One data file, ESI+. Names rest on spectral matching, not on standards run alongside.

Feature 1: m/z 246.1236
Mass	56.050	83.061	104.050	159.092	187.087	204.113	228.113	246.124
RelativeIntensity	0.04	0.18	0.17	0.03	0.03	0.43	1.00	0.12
assignment	C3H6N+	C4H7N2+	C7H6N+	C10H11N2+ loss of C3H5NO2	C11H11N2O+ (*c1c(C)n(C)n(-c2ccccc2)c1=O)	C11H14N3O+ loss of C2H2O	C13H14N3O+ loss of H2O	precursor
[M+H]+ of 4-Acetamidoantipyrine (C13H15N3O2); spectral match. CC(=O)Nc1c(C)n(C)n(-c2ccccc2)c1=O. Belongs to Organoheterocyclic compounds / Azoles. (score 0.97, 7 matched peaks). RT 10.8 min.

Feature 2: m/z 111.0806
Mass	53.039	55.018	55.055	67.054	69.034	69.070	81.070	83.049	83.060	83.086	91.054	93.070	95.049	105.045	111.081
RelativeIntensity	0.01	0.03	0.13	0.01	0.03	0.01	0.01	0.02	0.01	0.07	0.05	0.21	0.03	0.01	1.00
assignment	-	C3H3O+ loss of C4H8	C4H7+ loss of C3H4O	C5H7+ loss of C2H4O	C4H5O+ loss of C3H6	-	C6H9+ loss of CH2O	C5H7O+ loss of C2H4	-	C6H11+ loss of CO	-	C7H9+ loss of H2O	C6H7O+ loss of CH4	-	precursor
Ion formula C7H11O+; adduct and structure open. RT 11.4 min.

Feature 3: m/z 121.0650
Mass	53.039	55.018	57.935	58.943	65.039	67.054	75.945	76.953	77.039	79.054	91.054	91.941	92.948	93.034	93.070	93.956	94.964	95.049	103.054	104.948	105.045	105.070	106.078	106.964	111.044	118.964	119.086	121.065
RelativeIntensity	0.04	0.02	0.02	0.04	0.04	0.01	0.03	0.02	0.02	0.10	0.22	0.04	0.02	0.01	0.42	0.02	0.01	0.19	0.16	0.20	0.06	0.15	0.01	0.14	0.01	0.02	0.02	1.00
assignment	C4H5+ loss of C4H4O	C3H3O+ loss of C5H6	-	-	C5H5+ loss of C3H4O	-	-	-	-	C6H7+ loss of C2H2O	C7H7+ loss of CH2O	-	-	-	C7H9+ loss of CO	-	-	C6H7O+ loss of C2H2	C8H7+ loss of H2O	-	-	-	-	-	-	-	-	precursor
Ion formula C8H9O+; adduct and structure open. RT 11.0 min.

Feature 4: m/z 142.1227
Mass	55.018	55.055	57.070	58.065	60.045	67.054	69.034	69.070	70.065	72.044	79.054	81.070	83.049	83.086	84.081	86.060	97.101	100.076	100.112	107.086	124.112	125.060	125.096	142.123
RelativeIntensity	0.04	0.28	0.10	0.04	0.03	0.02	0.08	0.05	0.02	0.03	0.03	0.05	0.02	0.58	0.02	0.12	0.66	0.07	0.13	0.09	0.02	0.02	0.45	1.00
assignment	C3H3O+ loss of C5H13N	C4H7+ loss of C4H9NO	C4H9+ loss of C4H7NO	C3H8N+ loss of C5H8O	C2H6NO+ loss of C6H10	-	C4H5O+ loss of C4H11N	C5H9+ loss of C3H7NO	-	C3H6NO+ loss of C5H10	-	C6H9+ loss of C2H7NO	-	C6H11+ loss of C2H5NO	-	C4H8NO+ loss of C4H8	C7H13+ loss of CH3NO	C5H10NO+ loss of C3H6	C6H14N+ loss of C2H2O	C8H11+ loss of H2O + NH3	-	-	C8H13O+ loss of NH3	precursor
Ion formula C8H16NO+; adduct and structure open. RT 11.3 min.

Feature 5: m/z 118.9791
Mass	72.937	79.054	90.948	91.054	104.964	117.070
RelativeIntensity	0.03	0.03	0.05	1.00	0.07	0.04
No annotation. RT 10.8 min.

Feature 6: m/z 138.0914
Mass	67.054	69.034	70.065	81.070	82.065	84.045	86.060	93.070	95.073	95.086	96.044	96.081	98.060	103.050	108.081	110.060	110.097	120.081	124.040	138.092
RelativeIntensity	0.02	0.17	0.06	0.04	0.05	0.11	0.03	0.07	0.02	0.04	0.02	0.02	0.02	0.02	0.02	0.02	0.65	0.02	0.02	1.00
assignment	-	C4H5O+ loss of C4H7N	C4H8N+ loss of C4H4O	C6H9+ loss of C2H3NO	C5H8N+ loss of C3H4O	C4H6NO+ loss of C4H6	C4H8NO+ loss of C4H4	C7H9+ loss of CH3NO	-	C7H11+ loss of HNCO	-	-	-	-	-	-	C7H12N+ loss of CO	-	-	precursor
Ion formula C8H12NO+; adduct and structure open. RT 11.3 min.

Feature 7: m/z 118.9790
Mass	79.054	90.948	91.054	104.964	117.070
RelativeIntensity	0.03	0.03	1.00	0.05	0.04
Unassigned. RT 11.1 min.

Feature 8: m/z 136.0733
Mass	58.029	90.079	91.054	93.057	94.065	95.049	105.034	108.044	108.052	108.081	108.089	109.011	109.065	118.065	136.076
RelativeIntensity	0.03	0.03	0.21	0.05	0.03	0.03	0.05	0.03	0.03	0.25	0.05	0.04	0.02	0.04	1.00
assignment	C2H4NO+ loss of C6H6	-	C7H7+ loss of CH3NO	-	C6H8N+ loss of C2H2O	C6H7O+ loss of C2H3N	C7H5O+ loss of CH5N	C6H6NO+ loss of C2H4	-	C7H10N+ loss of CO	-	-	C7H9O+ loss of HCN	C8H8N+ loss of H2O	precursor
Ion formula C8H10NO+; adduct and structure open. RT 10.9 min.

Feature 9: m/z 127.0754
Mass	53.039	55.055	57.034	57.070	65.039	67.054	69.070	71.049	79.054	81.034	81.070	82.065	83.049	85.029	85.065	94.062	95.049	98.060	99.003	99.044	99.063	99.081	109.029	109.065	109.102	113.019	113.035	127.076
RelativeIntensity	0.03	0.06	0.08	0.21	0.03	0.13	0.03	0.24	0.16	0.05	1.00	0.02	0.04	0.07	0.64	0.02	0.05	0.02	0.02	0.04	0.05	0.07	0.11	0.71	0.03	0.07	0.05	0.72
assignment	-	C4H7+ loss of C3H4O2	C3H5O+ loss of C4H6O	C4H9+ loss of C3H2O2	-	C5H7+ loss of C2H4O2	-	C4H7O+ loss of C3H4O	C6H7+ loss of CH4O2	C5H5O+ loss of C2H6O	C6H9+ loss of CH2O2	-	C5H7O+ loss of C2H4O	C4H5O2+ loss of C3H6	C5H9O+ loss of C2H2O	-	C6H7O+ loss of CH4O	-	-	C5H7O2+ loss of C2H4	-	C6H11O+ loss of CO	-	C7H9O+ loss of H2O	-	-	-	precursor
Ion formula C7H11O2+; adduct and structure open. RT 10.5 min.

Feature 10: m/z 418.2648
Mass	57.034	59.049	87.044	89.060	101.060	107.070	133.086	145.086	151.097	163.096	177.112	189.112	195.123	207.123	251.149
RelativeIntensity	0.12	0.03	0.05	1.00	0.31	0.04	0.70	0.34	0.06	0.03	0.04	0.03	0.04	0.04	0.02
assignment	C3H5O+	-	C4H7O2+	C4H9O2+	C5H9O2+	C4H11O3+	C6H13O3+	C7H13O3+	C6H15O4+	-	-	-	-	C9H19O5+	-
Ion C17H40NO10+, likely [M+NH4]+ of C17H36O10; structure open. Likely class: Glycerolipids. RT 11.2 min.
Chance of each structure for C17H36O10 [M+NH4]+: OCCOCCOCCOCCOCCOCC(O)COCCOCCO (in silico): 0.08 | OCCOCCOCCOCCOCC(O)COCCOCCOCCO (in silico): 0.07 | something else: 0.85

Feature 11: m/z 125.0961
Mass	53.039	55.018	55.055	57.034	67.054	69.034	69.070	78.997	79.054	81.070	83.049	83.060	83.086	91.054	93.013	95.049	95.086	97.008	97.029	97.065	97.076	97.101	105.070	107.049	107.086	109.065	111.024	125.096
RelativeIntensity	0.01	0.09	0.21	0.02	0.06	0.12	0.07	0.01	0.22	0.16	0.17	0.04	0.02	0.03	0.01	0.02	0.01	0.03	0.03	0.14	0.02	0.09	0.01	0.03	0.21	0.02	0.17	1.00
assignment	C4H5+ loss of C4H8O	C3H3O+ loss of C5H10	C4H7+ loss of C4H6O	C3H5O+ loss of C5H8	C5H7+ loss of C3H6O	C4H5O+ loss of C4H8	C5H9+ loss of C3H4O	-	C6H7+ loss of C2H6O	C6H9+ loss of C2H4O	C5H7O+ loss of C3H6	-	C6H11+ loss of C2H2O	C7H7+ loss of CH6O	-	C6H7O+ loss of C2H6	C7H11+ loss of CH2O	-	-	C6H9O+ loss of C2H4	-	C7H13+ loss of CO	-	-	C8H11+ loss of H2O	C7H9O+ loss of CH4	-	precursor
Ion formula C8H13O+; adduct and structure open. RT 11.3 min.

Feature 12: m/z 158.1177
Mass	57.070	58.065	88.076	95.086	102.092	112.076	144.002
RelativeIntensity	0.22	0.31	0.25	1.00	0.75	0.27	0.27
assignment	C4H9+	C3H8N+	C4H10NO+ loss of C4H6O	C7H11+ loss of CH5NO2	C5H12NO+ loss of C3H4O	C6H10NO+ loss of C2H6O	-
Ion formula C8H16NO2+; adduct and structure open. RT 11.0 min.
Chance of each structure for C8H15NO2 [M+H]+: tranexamic acid, NCC1CCC(C(=O)O)CC1: 0.15 | something else: 0.85

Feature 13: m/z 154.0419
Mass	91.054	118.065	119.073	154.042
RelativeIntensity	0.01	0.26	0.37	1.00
assignment	C7H7+ loss of CH2ClN	C8H8N+ loss of HCl	C8H9N+•	precursor
Ion formula C8H9ClN+; adduct and structure open. RT 11.4 min.
Chance of each structure for C8H8ClN [M+H]+: 5-chloro-2,3-dihydro-1H-indole, Clc1ccc2c(c1)CCN2: 0.12 | 4-chloro-2,3-dihydro-1H-indole, Clc1cccc2c1CCN2: 0.08 | 7-chloro-2,3-dihydro-1H-indole, Clc1cccc2c1NCC2: 0.07 | 6-chloro-2,3-dihydro-1H-indole, Clc1ccc2c(c1)NCC2: 0.03 | something else: 0.70

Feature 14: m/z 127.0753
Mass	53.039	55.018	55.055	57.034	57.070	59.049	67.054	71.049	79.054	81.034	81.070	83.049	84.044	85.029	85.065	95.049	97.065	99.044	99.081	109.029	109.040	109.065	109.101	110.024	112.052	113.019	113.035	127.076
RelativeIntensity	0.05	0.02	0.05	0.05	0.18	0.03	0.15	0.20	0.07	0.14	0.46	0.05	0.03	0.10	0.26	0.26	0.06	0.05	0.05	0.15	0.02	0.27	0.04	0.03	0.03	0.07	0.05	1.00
assignment	C4H5+ loss of C3H6O2	C3H3O+ loss of C4H8O	C4H7+ loss of C3H4O2	C3H5O+ loss of C4H6O	C4H9+ loss of C3H2O2	C3H7O+ loss of C4H4O	C5H7+ loss of C2H4O2	C4H7O+ loss of C3H4O	C6H7+ loss of CH4O2	C5H5O+ loss of C2H6O	C6H9+ loss of CH2O2	C5H7O+ loss of C2H4O	-	C4H5O2+ loss of C3H6	C5H9O+ loss of C2H2O	C6H7O+ loss of CH4O	C6H9O+ loss of CH2O	C5H7O2+ loss of C2H4	C6H11O+ loss of CO	-	-	C7H9O+ loss of H2O	-	-	-	-	-	precursor
Ion formula C7H11O2+; adduct and structure open. RT 11.1 min.

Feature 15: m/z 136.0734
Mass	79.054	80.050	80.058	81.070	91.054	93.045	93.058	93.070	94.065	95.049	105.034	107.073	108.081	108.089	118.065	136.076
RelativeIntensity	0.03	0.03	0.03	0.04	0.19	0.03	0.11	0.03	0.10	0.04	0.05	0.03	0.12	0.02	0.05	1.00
assignment	C6H7+ loss of C2H3NO	C5H6N+ loss of C3H4O	-	C6H9+ loss of C2HNO	C7H7+ loss of CH3NO	-	C6H7N+•	C7H9+ loss of HNCO	C6H8N+ loss of C2H2O	C6H7O+ loss of C2H3N	C7H5O+ loss of CH5N	C7H9N+•	C7H10N+ loss of CO	-	C8H8N+ loss of H2O	precursor
Ion formula C8H10NO+; adduct and structure open. RT 10.5 min.

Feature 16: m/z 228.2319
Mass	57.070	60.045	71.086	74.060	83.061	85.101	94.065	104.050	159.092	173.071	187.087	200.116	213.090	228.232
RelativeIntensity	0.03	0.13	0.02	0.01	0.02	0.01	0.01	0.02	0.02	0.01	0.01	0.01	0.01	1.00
assignment	C4H9+	C2H6NO+	C5H11+	-	-	C6H13+	-	-	-	-	-	-	-	precursor
Ion C14H30NO+, likely [M+H]+ of C14H29NO; structure open. RT 10.9 min.
Chance of each structure for C14H29NO [M+H]+: N-dodecylacetamide, CCCCCCCCCCCCNC(C)=O: 0.48 | CC(=O)NCCCCCCCCCC(C)C (in silico): 0.03 | something else: 0.49

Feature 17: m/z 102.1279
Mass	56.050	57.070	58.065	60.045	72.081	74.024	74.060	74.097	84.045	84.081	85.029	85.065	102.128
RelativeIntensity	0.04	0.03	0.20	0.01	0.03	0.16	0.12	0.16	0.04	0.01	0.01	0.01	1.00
assignment	-	C4H9+ loss of C2H7N	C3H8N+ loss of C3H8	-	C4H10N+ loss of C2H6	-	-	C4H12N+ loss of C2H4	-	-	-	-	precursor
Ion C6H16N+, likely [M+H]+ of C6H15N; structure open. Likely class: Organonitrogen compounds. RT 10.8 min.
Chance of each structure for C6H15N [M+H]+: Triethylamine, CCN(CC)CC: 0.57 | hexylamine, CCCCCCN: 0.04 | something else: 0.39

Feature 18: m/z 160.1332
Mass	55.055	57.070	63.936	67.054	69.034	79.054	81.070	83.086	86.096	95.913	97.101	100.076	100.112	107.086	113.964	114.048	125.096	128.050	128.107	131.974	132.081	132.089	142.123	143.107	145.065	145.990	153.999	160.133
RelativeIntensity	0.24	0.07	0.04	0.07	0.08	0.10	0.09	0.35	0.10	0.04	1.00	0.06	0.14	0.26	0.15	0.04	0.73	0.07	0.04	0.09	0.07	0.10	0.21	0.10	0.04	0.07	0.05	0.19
assignment	C4H7+	C4H9+	-	C5H7+ loss of C3H11NO2	C4H5O+ loss of C4H13NO	C6H7+ loss of C2H11NO2	C6H9+ loss of C2H9NO2	C6H11+ loss of C2H7NO2	C5H12N+ loss of C3H6O2	-	C7H13+ loss of CH5NO2	C5H10NO+ loss of C3H8O	C6H14N+ loss of C2H4O2	C8H11+ loss of 2 H2O + NH3	-	-	C8H13O+ loss of H2O + NH3	-	C7H14NO+ loss of CH4O	-	-	-	C8H16NO+ loss of H2O	C8H15O2+ loss of NH3	-	-	-	precursor
Ion formula C8H18NO2+; adduct and structure open. RT 11.3 min.

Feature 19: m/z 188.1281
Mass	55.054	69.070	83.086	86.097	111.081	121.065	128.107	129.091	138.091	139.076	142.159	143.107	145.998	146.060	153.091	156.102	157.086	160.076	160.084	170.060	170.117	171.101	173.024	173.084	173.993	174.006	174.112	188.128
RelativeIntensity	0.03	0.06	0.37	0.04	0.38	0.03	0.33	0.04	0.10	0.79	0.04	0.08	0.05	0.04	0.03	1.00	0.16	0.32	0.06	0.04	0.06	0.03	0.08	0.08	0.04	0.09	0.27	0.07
assignment	-	C5H9+	C6H11+	-	C7H11O+ loss of C2H7NO2	-	C7H14NO+ loss of C2H4O2	C7H13O2+ loss of C2H5NO	C8H12NO+ loss of CH6O2	C8H11O2+ loss of CH7NO	-	C8H15O2+ loss of CH3NO	-	-	-	C8H14NO2+ loss of CH4O	C8H13O3+ loss of CH5N	-	-	-	C9H16NO2+ loss of H2O	-	-	-	-	-	C8H16NO3+ loss of CH2	precursor
Ion C9H18NO3+, likely [M+H]+ of C9H17NO3; structure open. Likely class: Fatty Acyls. RT 11.2 min.
Chance of each structure for C9H17NO3 [M+H]+: methyl 8-amino-8-oxooctanoate, COC(=O)CCCCCCC(N)=O: 0.35 | 9-amino-9-oxononanoic acid, NC(=O)CCCCCCCC(=O)O: 0.04 | something else: 0.61

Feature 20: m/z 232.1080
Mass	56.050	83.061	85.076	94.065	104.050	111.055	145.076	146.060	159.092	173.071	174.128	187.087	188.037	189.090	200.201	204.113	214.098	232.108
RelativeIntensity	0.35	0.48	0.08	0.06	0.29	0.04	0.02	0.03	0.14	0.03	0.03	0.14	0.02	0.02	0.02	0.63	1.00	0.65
assignment	C3H6N+	C4H7N2+	C4H9N2+	C6H8N+	C7H6N+	C5H7N2O+	C9H9N2+ loss of C3H5NO2	C9H8NO+ loss of C3H6N2O	C10H11N2+ loss of C2H3NO2	C10H9N2O+ loss of C2H5NO	-	C11H11N2O+ loss of CH3NO	-	-	-	C11H14N3O+ loss of CO	C12H12N3O+ loss of H2O	precursor
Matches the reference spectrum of 4-Formylaminoantipyrine. Formula C12H13N3O2, ion [M+H]+, structure Cc1c(NC=O)c(=O)n(-c2ccccc2)n1C. Compound class: Organoheterocyclic compounds > Azoles. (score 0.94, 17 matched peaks). RT 10.8 min.

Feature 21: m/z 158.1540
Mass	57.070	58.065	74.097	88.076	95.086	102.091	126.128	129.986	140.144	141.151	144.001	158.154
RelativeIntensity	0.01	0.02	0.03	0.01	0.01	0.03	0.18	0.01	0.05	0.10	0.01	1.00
assignment	C4H9+	C3H8N+	C4H12N+ loss of C5H8O	C4H10NO+ loss of C5H10	C7H11+ loss of C2H9NO	C5H12NO+ loss of C4H8	C8H16N+ loss of CH4O	-	C9H18N+ loss of H2O	-	-	precursor
Ion C9H20NO+, likely [M+H]+ of C9H19NO; structure open. RT 10.8 min.

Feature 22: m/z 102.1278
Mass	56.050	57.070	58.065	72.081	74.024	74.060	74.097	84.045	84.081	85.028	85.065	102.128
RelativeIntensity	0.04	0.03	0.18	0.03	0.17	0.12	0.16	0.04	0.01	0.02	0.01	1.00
assignment	-	C4H9+ loss of C2H7N	C3H8N+ loss of C3H8	C4H10N+ loss of C2H6	-	-	C4H12N+ loss of C2H4	-	-	-	-	precursor
Ion C6H16N+, likely [M+H]+ of C6H15N; structure open. Likely class: Organonitrogen compounds. RT 11.2 min.
Chance of each structure for C6H15N [M+H]+: Triethylamine, CCN(CC)CC: 0.57 | hexylamine, CCCCCCN: 0.04 | something else: 0.39

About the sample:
Acquired on: Q Exactive HF
Study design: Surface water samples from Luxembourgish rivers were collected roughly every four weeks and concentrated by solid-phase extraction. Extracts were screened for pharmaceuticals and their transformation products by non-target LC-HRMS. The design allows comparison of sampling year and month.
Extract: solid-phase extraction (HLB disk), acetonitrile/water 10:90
Method: LC-HRMS Q Exactive HF, positive mode
Setting: river, Luxembourg monitoring
Material: river surface water
Data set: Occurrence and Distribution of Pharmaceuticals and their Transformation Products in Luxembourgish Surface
